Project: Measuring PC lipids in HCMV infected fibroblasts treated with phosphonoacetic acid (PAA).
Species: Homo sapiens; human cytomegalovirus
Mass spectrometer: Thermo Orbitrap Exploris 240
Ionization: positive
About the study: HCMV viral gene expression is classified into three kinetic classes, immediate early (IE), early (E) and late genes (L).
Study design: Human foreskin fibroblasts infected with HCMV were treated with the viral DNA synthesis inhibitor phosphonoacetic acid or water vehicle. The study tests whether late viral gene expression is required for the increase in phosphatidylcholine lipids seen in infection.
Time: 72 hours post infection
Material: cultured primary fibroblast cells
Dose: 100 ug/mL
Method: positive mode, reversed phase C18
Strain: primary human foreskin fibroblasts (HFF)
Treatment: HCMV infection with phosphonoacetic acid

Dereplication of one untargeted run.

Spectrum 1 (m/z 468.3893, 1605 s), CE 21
strong (>30%): 133.086 283.175 [C12H27O7+] 468.389 [C24H54NO7+ precursor]
medium (5-30%): 74.042 89.060 129.122 135.038 177.113 194.014 194.035 222.852 233.135 285.099 419.493 451.364
ID: Likely formula C24H50O7 ([M+NH4]+, ion C24H54NO7+).
Chance of each structure for C24H50O7 [M+NH4]+: 44% Hexaethylene glycol monododecyl ether, CCCCCCCCCCCCOCCOCCOCCOCCOCCOCCO; 4% CCCCCCCCCCC(C)OCCOCCOCCOCCOCCOCCO (in silico); 3% CCCCCCCC(CCCC)OCCOCCOCCOCCOCCOCCO; 49% other

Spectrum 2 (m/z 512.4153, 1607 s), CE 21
strong (>30%): 89.060 [C4H9O2+] 133.086 [C6H13O3+] 327.202 [C14H31O8+] 512.415 [C26H58NO8+ precursor]
medium (5-30%): 82.899 87.044 [C4H7O2+] 163.096 [C7H15O4+] 175.097 [C8H15O4+] 177.111 [C8H17O4+] 219.966 495.388 [C26H55O8+]
ID: Likely formula C26H54O8 ([M+NH4]+, ion C26H58NO8+). Class: Organooxygen compounds.
Chance of each structure for C26H54O8 [M+NH4]+: 18% Dodecylheptaglycol, CCCCCCCCCCCCOCCOCCOCCOCCOCCOCCOCCO; 7% CCCCCCCCCCC(C)OCCOCCOCCOCCOCCOCCOCCO (in silico); 6% CCCCCCCC(CCCC)OCCOCCOCCOCCOCCOCCOCCO; 69% other

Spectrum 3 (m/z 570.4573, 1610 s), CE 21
strong (>30%): 89.060 [C4H9O2+] 133.086 [C6H13O3+] 570.457 [C29H64NO9+ precursor]
medium (5-30%): 177.112 [C8H17O4+] 371.227 [C16H35O9+] 553.429
weak (<5%): 91.035 221.139 [C10H21O5+] 479.852 525.078
ID: Likely formula C29H60O9 ([M+NH4]+, ion C29H64NO9+).
Chance of each structure for C29H60O9 [M+NH4]+: 26% CCCCCCCCCCCC(C)OCCOCCOCCOCCOCCOCCOCCOCCO; 14% CCCCCCCCCCCCCOCCOCCOCCOCCOCCOCCOCCOCCO; 4% CCCCCCCCCCC(CC)OCCOCCOCCOCCOCCOCCOCCOCCO (in silico); 3% CCCCCCC(CCCCCC)OCCOCCOCCOCCOCCOCCOCCOCCO (in silico); 53% other

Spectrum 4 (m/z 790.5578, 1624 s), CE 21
strong (>30%): 605.549 [C39H73O4+] 790.556 [C42H81NO10P+ precursor]
medium (5-30%): 133.170 158.964 182.048 184.073 218.938 255.235 413.767 433.131 682.118
ID: Lipid: PS 36:1 (C42H80NO10P, [M+H]+). Sum composition; the individual chains are not resolved.

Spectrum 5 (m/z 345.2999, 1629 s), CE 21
strong (>30%): 283.263 [C18H35O2+]
medium (5-30%): 61.933 80.910 139.044 317.382
ID: Ion formula C20H41O4+; adduct and structure open. Class: Fatty Acyls.
Chance of each structure for C20H40O4 [M+H]+: 26% 2-(2-hydroxyethoxy)ethyl hexadecanoate, CCCCCCCCCCCCCCCC(=O)OCCOCCO; 5% 14-(1-hydroxyethoxy)-3,3,14-trimethylpentadecanoic acid, CC(O)OC(C)(C)CCCCCCCCCCC(C)(C)CC(=O)O; 69% other

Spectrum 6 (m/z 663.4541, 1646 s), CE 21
strong (>30%): 495.266 [C30H40O4P+] 551.328 [C34H48O4P+] 607.392 [C38H56O4P+] 663.455 [C42H64O4P+ precursor]
medium (5-30%): 95.126 282.314 321.340 396.236 413.267 539.749
ID: [M+H]+ of C42H63O4P: Tris(2,4-di-tert-butylphenyl)phosphate, CC(C)(C)c1ccc(OP(=O)(Oc2ccc(C(C)(C)C)cc2C(C)(C)C)Oc2ccc(C(C)(C)C)cc2C(C)(C)C)c(C(C)(C)C)c1, or an isomer much like it.
Chance of each structure for C42H63O4P [M+H]+: 45% Tris(2,4-di-tert-butylphenyl)phosphate, CC(C)(C)c1ccc(OP(=O)(Oc2ccc(C(C)(C)C)cc2C(C)(C)C)Oc2ccc(C(C)(C)C)cc2C(C)(C)C)c(C(C)(C)C)c1; 55% other

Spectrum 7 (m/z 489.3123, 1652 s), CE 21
strong (>30%): 377.188 [C21H30O4P+] 433.250 [C25H38O4P+] 489.313 [C29H46O4P+ precursor]
medium (5-30%): 321.126 [C17H22O4P+]
weak (<5%): 100.112
ID: Likely formula C29H45O4P ([M+H]+, ion C29H46O4P+).
Chance of each structure for C29H45O4P [M+H]+: 20% bis(2,4-ditert-butylphenyl) methyl phosphate, COP(=O)(Oc1ccc(C(C)(C)C)cc1C(C)(C)C)Oc1ccc(C(C)(C)C)cc1C(C)(C)C; 80% other

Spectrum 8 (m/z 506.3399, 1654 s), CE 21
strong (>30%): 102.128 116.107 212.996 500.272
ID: Ion formula C29H49NO4P+; adduct and structure open. Another ion of the same compound would help confirm this.

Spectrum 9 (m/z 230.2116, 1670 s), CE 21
strong (>30%): 198.185 [C12H24NO+] 212.201 [C13H26NO+] 230.211 [C13H28NO2+ precursor]
medium (5-30%): 57.951 185.877 198.215
ID: Ion formula C13H28NO2+; adduct and structure open.

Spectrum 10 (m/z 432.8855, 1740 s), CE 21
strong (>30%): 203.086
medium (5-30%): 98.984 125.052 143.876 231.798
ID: Not annotated.

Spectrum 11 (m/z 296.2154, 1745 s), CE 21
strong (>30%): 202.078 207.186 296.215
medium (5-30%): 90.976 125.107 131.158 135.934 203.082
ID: Not annotated.

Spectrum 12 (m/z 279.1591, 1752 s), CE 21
strong (>30%): 149.023 [C8H5O3+]
medium (5-30%): 57.070 [C4H9+] 66.000 69.939 71.031 80.948 84.058 130.124 131.999 160.869 167.034 [C8H7O4+] 199.248 202.090 223.992 237.280 279.159 [C16H23O4+ precursor]
ID: Ion formula C16H23O4+; adduct and structure open.
